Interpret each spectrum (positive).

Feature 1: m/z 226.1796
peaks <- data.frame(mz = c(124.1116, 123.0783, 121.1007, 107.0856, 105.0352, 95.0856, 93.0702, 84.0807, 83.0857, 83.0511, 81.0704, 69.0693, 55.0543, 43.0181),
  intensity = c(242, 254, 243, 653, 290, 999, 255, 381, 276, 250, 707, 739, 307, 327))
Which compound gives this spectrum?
Ion formula C13H24NO2+; adduct and structure open. Confidence 1.00. RT 0.2 min.
Peak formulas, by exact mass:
43.0181 C2H3O+
55.0543 C4H7+
69.0693 C5H9+
81.0704 C6H9+
83.0857 C6H11+
84.0807 C5H10N+
93.0702 C7H9+
95.0856 C7H11+
107.0856 C8H11+
121.1007 C9H13+
124.1116 C8H14N+

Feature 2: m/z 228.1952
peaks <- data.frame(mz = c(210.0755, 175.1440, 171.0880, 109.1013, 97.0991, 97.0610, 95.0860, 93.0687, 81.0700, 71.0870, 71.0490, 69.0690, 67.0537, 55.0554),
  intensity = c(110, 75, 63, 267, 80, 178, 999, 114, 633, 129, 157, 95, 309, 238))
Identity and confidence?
Ion formula C13H26NO2+; adduct and structure open. Confidence 1.00. RT 0.3 min.
Peak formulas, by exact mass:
67.0537 C5H7+
69.0690 C5H9+
71.0490 C4H7O+
81.0700 C6H9+
93.0687 C7H9+
95.0860 C7H11+
109.1013 C8H13+

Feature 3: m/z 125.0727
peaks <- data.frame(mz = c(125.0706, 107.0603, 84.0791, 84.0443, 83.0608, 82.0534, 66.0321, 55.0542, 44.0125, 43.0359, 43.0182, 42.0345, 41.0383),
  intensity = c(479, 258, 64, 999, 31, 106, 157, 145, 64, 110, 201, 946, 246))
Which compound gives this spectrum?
Ion formula C6H9N2O+; adduct and structure open. Confidence 0.91. RT 0.4 min.
Peak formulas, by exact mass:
41.0383 C3H5+ (C3H4N2O lost)
42.0345 C2H4N+ (C4H5NO lost)
43.0182 C2H3O+ (C4H6N2 lost)
44.0125 CH2NO+ (C5H7N lost)
55.0542 C4H7+ (C2H2N2O lost)
84.0443 C4H6NO+ (C2H3N lost)
107.0603 C6H7N2+ (H2O lost)
125.0706 precursor

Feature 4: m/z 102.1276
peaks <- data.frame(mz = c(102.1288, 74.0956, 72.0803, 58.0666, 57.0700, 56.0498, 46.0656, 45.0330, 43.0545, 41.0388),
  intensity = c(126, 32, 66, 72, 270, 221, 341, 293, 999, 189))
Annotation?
Ion formula C6H16N+; adduct and structure open. Class: Organonitrogen compounds. Confidence 1.00. RT 0.4 min.
Peak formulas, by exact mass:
41.0388 C3H5+ (C3H11N lost)
43.0545 C3H7+ (C3H9N lost)
46.0656 C2H8N+ (C4H8 lost)
57.0700 C4H9+ (C2H7N lost)
72.0803 C4H10N+ (C2H6 lost)

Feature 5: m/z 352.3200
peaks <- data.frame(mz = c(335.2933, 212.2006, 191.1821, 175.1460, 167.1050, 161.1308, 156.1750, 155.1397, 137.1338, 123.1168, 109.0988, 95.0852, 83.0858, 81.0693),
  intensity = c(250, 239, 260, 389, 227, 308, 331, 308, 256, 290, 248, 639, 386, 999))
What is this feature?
Ion formula C22H42NO2+; adduct and structure open. Confidence 1.00. RT 0.5 min.
Peak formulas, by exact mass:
81.0693 C6H9+
83.0858 C6H11+
95.0852 C7H11+
123.1168 C9H15+
156.1750 C10H22N+
212.2006 C13H26NO+
335.2933 C22H39O2+ (NH3 lost)

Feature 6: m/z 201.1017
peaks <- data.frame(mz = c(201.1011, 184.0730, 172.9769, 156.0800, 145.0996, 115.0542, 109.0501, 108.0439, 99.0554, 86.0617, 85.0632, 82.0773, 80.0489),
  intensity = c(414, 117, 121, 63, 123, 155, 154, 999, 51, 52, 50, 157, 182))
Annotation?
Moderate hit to 4,4`-Oxydianiline, Nc1ccc(Oc2ccc(N)cc2)cc1; C12H12N2O as [M+H]+. The formula is firmer than the structure. Class: Benzenoids > Benzene and substituted derivatives. RT 0.5 min.
Peak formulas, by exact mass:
80.0489 C5H6N+
108.0439 C6H6NO+ (C6H7N lost)
156.0800 C11H10N+ (CH3NO lost)
201.1011 precursor

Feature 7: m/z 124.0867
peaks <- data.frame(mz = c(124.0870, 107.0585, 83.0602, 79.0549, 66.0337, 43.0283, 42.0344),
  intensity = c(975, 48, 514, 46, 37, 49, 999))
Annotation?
Ion formula C6H10N3+; adduct and structure open. Confidence 0.98. RT 0.7 min.
Peak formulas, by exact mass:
42.0344 C2H4N+ (C4H6N2 lost)
83.0602 C4H7N2+ (C2H3N lost)
124.0870 precursor

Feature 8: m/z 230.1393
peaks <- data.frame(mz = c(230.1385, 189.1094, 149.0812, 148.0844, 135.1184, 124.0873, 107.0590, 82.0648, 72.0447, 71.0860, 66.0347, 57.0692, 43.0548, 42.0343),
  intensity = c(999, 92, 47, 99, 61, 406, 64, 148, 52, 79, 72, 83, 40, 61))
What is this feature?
Ion formula C12H16N5+; adduct and structure open. Class: Diazines. Confidence 0.94. RT 0.8 min.
Peak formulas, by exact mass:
42.0343 C2H4N+
43.0548 C3H7+
57.0692 C4H9+
66.0347 C4H4N+
71.0860 C5H11+
82.0648 C5H8N+
124.0873 C6H10N3+
149.0812 C7H9N4+ (C5H7N lost)
230.1385 precursor

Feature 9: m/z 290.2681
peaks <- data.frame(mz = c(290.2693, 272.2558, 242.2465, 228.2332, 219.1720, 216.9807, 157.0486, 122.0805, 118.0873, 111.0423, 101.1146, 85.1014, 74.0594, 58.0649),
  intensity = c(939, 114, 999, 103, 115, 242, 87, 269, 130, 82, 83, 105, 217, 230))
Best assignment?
Ion formula C16H36NO3+; adduct and structure open. Confidence 0.97. RT 0.8 min.
Peak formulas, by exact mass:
58.0649 C3H8N+
74.0594 C3H8NO+
85.1014 C6H13+
122.0805 C4H12NO3+
228.2332 C14H30NO+ (C2H6O2 lost)
242.2465 C15H32NO+ (CH4O2 lost)
290.2693 precursor

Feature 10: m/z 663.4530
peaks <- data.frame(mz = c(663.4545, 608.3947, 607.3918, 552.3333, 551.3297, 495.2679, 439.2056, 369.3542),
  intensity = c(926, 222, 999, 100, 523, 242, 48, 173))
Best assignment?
Level 3: C42H63O4P | [M+H]+ | Tris(2,4-di-tert-butylphenyl)phosphate or isomer | CC(C)(C)c1ccc(OP(=O)(Oc2ccc(C(C)(C)C)cc2C(C)(C)C)Oc2ccc(C(C)(C)C)cc2C(C)(C)C)c(C(C)(C)C)c1. Belongs to Organic acids and derivatives > Organic phosphoric acids and derivatives. RT 0.9 min.
Peak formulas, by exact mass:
495.2679 C30H40O4P+
551.3297 C34H48O4P+
607.3918 C38H56O4P+ (C4H8 lost)
663.4545 precursor

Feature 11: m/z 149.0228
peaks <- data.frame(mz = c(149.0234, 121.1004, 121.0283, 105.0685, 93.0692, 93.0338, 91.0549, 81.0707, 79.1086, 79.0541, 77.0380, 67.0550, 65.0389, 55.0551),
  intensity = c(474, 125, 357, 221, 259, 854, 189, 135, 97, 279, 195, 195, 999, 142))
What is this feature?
Ion formula C8H5O3+; adduct and structure open. Confidence 1.00. RT 0.9 min.
Peak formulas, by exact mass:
65.0389 C5H5+ (C3O3 lost)
77.0380 C6H5+ (C2O3 lost)
93.0338 C6H5O+ (C2O2 lost)
121.0283 C7H5O2+ (CO lost)
149.0234 precursor

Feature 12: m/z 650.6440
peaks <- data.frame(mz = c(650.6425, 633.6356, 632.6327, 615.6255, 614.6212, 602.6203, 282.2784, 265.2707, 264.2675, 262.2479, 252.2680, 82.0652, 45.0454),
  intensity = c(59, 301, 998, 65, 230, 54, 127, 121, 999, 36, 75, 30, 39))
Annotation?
Cer 18:1;O2/24:0, C42H83NO3, [M+H]+; ceramide by its class-specific fragments. RT 1.0 min.
Peak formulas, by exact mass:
252.2680 C17H34N+
264.2675 C18H34N+
282.2784 C18H36NO+
602.6203 C41H80NO+ (CH4O2 lost)
614.6212 C42H80NO+ (2 H2O lost)
632.6327 C42H82NO2+ (H2O lost)
650.6425 precursor

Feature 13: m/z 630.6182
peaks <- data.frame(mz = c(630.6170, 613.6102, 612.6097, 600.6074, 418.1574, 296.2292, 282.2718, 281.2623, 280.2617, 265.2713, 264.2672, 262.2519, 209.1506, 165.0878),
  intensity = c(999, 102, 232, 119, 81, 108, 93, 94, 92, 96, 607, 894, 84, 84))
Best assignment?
Level 3: Cer 42:2;O2 | C42H81NO3 | [M+H-H2O]+. RT 1.0 min.
Peak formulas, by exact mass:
262.2519 C18H32N+
264.2672 C18H34N+
280.2617 C18H34NO+
600.6074 C41H78NO+ (CH2O lost)
612.6097 C42H78NO+ (H2O lost)
630.6170 precursor

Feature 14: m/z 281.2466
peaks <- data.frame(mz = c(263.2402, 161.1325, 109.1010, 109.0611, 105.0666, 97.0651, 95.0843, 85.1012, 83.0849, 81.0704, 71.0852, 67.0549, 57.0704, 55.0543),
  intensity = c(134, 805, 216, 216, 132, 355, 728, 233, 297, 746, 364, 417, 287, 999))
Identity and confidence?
Ion formula C18H33O2+; adduct and structure open. Class: Fatty Acyls. Confidence 1.00. RT 1.0 min.
Peak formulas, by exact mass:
55.0543 C4H7+
57.0704 C4H9+
67.0549 C5H7+
71.0852 C5H11+
81.0704 C6H9+
83.0849 C6H11+
85.1012 C6H13+
95.0843 C7H11+
97.0651 C6H9O+
109.1010 C8H13+

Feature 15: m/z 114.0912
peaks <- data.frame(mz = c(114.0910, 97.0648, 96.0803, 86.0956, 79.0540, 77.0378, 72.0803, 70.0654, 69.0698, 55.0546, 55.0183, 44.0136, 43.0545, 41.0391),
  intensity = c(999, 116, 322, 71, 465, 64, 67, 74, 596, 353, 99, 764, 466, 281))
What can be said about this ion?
Best structure, with high confidence: Caprolactam, OC1=NCCCCC1 (C6H11NO, [M+H]+). Class: Lactams. Confidence 0.94. RT 1.2 min.
Structure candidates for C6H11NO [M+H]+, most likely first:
Caprolactam, OC1=NCCCCC1 0.94
Cyclohexanone oxime, ON=C1CCCCC1 0.03
not listed 0.03
Peak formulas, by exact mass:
41.0391 C3H5+ (C3H7NO lost)
43.0545 C3H7+ (C3H5NO lost)
44.0136 CH2NO+ (C5H10 lost)
55.0183 C3H3O+ (C3H9N lost)
55.0546 C4H7+ (C2H5NO lost)
69.0698 C5H9+ (CH3NO lost)
70.0654 C4H8N+ (C2H4O lost)
72.0803 C4H10N+ (C2H2O lost)
79.0540 C6H7+ (H2O + NH3 lost)
86.0956 C5H12N+ (CO lost)
96.0803 C6H10N+ (H2O lost)
97.0648 C6H9O+ (NH3 lost)
114.0910 precursor

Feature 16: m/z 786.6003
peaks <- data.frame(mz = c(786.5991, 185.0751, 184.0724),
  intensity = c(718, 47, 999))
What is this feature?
Ion formula C44H85NO8P+; adduct and structure open. Class: Glycerophospholipids. Confidence 1.00. RT 1.2 min.
Peak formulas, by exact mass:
184.0724 C5H15NO4P+
786.5991 precursor

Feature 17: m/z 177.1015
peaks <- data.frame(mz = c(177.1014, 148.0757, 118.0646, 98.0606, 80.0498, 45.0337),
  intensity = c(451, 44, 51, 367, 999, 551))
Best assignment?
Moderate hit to cotinine, C1CC(=O)N(C)C1c1cccnc1; C10H12N2O as [M+H]+. The formula is firmer than the structure. Compound class: Organoheterocyclic compounds > Pyridines and derivatives. RT 1.4 min.
Peak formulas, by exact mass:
80.0498 C5H6N+ (C5H7NO lost)
98.0606 C5H8NO+ (C5H5N lost)
118.0646 C8H8N+ (C2H5NO lost)
177.1014 precursor

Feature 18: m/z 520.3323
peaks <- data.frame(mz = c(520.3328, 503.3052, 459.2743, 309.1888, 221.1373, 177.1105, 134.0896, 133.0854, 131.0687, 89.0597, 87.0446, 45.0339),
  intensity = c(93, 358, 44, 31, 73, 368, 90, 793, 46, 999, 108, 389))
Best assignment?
[M+NH4]+ of C22H46O12. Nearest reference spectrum undecaethylene glycol, C(COCCOCCOCCOCCOCCOCCOCCOCCOCCO)OCCO; the fit is partial, so an isomer is as likely. Belongs to Organic oxygen compounds / Organooxygen compounds. RT 1.5 min.
Peak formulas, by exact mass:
87.0446 C4H7O2+
89.0597 C4H9O2+
133.0854 C6H13O3+
221.1373 C10H21O5+
503.3052 C22H47O12+ (NH3 lost)
520.3328 precursor

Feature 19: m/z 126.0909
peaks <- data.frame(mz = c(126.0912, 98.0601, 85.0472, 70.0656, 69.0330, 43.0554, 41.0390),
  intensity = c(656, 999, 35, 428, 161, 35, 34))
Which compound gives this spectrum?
Ion formula C7H12NO+; adduct and structure open. Confidence 1.00. RT 1.6 min.
Structure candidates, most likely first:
1-(3-hydroxypropyl)pyrrolidin-2-one, O=C1CCCN1CCCO as [M+H-H2O]+ 0.28
1-prop-2-enylpyrrolidin-2-one, C=CCN1CCCC1=O as [M+H]+ 0.03
not listed 0.69
Peak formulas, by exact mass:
69.0330 C4H5O+ (C3H7N lost)
70.0656 C4H8N+ (C3H4O lost)
98.0601 C5H8NO+ (C2H4 lost)
126.0912 precursor

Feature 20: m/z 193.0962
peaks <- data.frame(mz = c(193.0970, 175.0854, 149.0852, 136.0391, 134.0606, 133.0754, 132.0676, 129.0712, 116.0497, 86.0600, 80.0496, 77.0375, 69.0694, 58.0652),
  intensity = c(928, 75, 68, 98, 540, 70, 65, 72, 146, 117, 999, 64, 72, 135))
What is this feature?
Level 3: C10H12N2O2 | [M+H]+ | 3-Hydroxycotinine or isomer | CN1C(=O)C(O)CC1c1cccnc1. (Organoheterocyclic compounds / Pyridines and derivatives). RT 1.7 min.
Peak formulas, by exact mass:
58.0652 C3H8N+
80.0496 C5H6N+
86.0600 C4H8NO+
116.0497 C8H6N+ (C2H7NO2 lost)
133.0754 C8H9N2+ (C2H4O2 lost)
134.0606 C8H8NO+ (C2H5NO lost)
136.0391 C7H6NO2+ (C3H7N lost)
175.0854 C10H11N2O+ (H2O lost)
193.0970 precursor

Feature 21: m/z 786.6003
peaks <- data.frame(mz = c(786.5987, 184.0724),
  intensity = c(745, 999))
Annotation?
Ion formula C44H85NO8P+; adduct and structure open. Class: Glycerophospholipids. Confidence 1.00. RT 1.7 min.
Peak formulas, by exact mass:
184.0724 C5H15NO4P+
786.5987 precursor

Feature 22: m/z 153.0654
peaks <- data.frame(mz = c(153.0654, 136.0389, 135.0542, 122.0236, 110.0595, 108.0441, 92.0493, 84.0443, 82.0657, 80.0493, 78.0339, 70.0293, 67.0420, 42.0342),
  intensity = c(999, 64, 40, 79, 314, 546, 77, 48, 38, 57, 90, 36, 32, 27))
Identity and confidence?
Putatively N1-Methyl-2-pyridone-5-carboxamide (C7H8N2O2, [M+H]+): Cn1cc(C(=N)O)ccc1=O. (Organoheterocyclic compounds / Pyridines and derivatives). RT 1.8 min.
Peak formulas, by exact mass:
42.0342 C2H4N+
70.0293 C3H4NO+ (C4H5NO lost)
78.0339 C5H4N+ (C2H5NO2 lost)
80.0493 C5H6N+ (C2H3NO2 lost)
82.0657 C5H8N+ (C2HNO2 lost)
84.0443 C4H6NO+ (C3H3NO lost)
92.0493 C6H6N+ (CH3NO2 lost)
108.0441 C6H6NO+ (CH3NO lost)
110.0595 C6H8NO+ (HNCO lost)
122.0236 C6H4NO2+ (CH5N lost)
135.0542 C7H7N2O+ (H2O lost)
136.0389 C7H6NO2+ (NH3 lost)
153.0654 precursor

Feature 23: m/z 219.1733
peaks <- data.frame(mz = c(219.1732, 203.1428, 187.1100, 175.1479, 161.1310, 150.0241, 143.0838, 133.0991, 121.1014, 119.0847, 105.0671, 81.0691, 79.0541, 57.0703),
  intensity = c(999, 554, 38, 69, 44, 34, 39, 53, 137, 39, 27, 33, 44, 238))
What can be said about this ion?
Ion formula C15H23O+; adduct and structure open. Class: Benzene and substituted derivatives. Confidence 1.00. RT 1.8 min.
Peak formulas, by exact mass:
57.0703 C4H9+
79.0541 C6H7+
81.0691 C6H9+
119.0847 C9H11+
121.1014 C9H13+ (C6H10O lost)
175.1479 C13H19+ (C2H4O lost)
203.1428 C14H19O+ (CH4 lost)
219.1732 precursor

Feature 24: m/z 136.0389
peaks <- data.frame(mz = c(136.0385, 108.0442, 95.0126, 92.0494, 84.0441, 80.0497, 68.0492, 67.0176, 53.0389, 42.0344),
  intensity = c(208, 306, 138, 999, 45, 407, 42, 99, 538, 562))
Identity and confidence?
Ion formula C7H6NO2+; adduct and structure open. Class: Pyridines and derivatives. Confidence 1.00. RT 1.9 min.
Peak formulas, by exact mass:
53.0389 C4H5+ (C3HNO2 lost)
67.0176 C4H3O+ (C3H3NO lost)
80.0497 C5H6N+ (C2O2 lost)
92.0494 C6H6N+ (CO2 lost)
95.0126 C5H3O2+ (C2H3N lost)
108.0442 C6H6NO+ (CO lost)
136.0385 precursor

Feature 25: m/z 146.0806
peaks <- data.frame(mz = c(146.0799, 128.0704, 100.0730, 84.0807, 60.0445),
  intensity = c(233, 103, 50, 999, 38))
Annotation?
Ion C6H12NO3+, likely [M+H]+ of C6H11NO3; structure open. Confidence 0.79. RT 1.9 min.
Peak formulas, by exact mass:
84.0807 C5H10N+ (CH2O3 lost)
128.0704 C6H10NO2+ (H2O lost)
146.0799 precursor

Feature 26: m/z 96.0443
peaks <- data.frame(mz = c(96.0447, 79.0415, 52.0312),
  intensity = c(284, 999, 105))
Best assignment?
Ion formula C5H6NO+; adduct and structure open. Class: Pyridines and derivatives. Confidence 1.00. RT 2.0 min.
Peak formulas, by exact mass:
79.0415 C5H5N+•
96.0447 precursor

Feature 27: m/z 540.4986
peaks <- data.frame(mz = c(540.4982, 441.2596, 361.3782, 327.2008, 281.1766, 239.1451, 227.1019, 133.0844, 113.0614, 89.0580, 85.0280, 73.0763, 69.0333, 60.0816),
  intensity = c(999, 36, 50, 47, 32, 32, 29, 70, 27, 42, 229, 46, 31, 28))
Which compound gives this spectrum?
Level 3: CAR 26:0 | C33H65NO4 | [M+H]+. RT 2.1 min.
Peak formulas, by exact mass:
60.0816 C3H10N+
69.0333 C4H5O+
85.0280 C4H5O2+
540.4982 precursor

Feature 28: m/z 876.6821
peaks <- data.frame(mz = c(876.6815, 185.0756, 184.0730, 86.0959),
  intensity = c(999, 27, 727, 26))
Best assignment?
ether phosphatidylcholine; PC O-44:6; C52H94NO7P; [M+H]+. RT 2.1 min.
Peak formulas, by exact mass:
184.0730 C5H15NO4P+
876.6815 precursor

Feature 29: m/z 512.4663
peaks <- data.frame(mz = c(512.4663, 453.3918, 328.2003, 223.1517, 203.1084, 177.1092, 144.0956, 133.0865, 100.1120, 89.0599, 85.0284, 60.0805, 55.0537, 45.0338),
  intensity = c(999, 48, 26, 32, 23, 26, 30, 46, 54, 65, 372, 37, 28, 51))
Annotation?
Fragments are those of a acylcarnitine. Mass fits CAR 24:0, C31H61NO4, as [M+H]+. Branching and the place of the chain on the backbone are not determined. RT 2.1 min.
Peak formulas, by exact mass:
45.0338 C2H5O+
55.0537 C4H7+
60.0805 C3H10N+
85.0284 C4H5O2+
100.1120 C6H14N+
453.3918 C28H53O4+ (C3H9N lost)
512.4663 precursor

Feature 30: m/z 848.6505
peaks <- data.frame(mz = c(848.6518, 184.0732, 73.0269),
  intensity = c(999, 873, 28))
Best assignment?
[M+H]+ of PC O-42:6, C50H90NO7P (rule-based lipid annotation). Only the total of carbons and double bonds is known. RT 2.1 min.
Peak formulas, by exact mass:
184.0732 C5H15NO4P+
848.6518 precursor

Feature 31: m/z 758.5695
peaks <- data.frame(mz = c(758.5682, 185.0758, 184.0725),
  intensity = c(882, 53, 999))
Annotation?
Level 3: PC 34:2 | C42H80NO8P | [M+H]+. RT 2.2 min.
Peak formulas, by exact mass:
184.0725 C5H15NO4P+
758.5682 precursor

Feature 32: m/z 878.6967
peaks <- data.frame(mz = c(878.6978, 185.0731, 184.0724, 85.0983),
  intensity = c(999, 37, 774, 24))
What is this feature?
ether phosphatidylcholine; PC O-44:5; C52H96NO7P; [M+H]+. RT 2.2 min.
Peak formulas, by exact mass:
184.0724 C5H15NO4P+
878.6978 precursor

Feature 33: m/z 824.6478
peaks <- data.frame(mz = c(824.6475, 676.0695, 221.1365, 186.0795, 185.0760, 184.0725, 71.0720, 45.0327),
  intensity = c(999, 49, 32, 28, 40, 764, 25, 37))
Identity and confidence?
Lipid: PC O-40:4 (C48H90NO7P, [M+H]+). Sum composition; the individual chains are not resolved. RT 2.3 min.
Peak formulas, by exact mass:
45.0327 C2H5O+
184.0725 C5H15NO4P+
824.6475 precursor

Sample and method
Organism or sample type: Homo sapiens
Mass spectrometer: 6545 Q-TOF LC/MS
This injection: dose: 2 uL injection
Data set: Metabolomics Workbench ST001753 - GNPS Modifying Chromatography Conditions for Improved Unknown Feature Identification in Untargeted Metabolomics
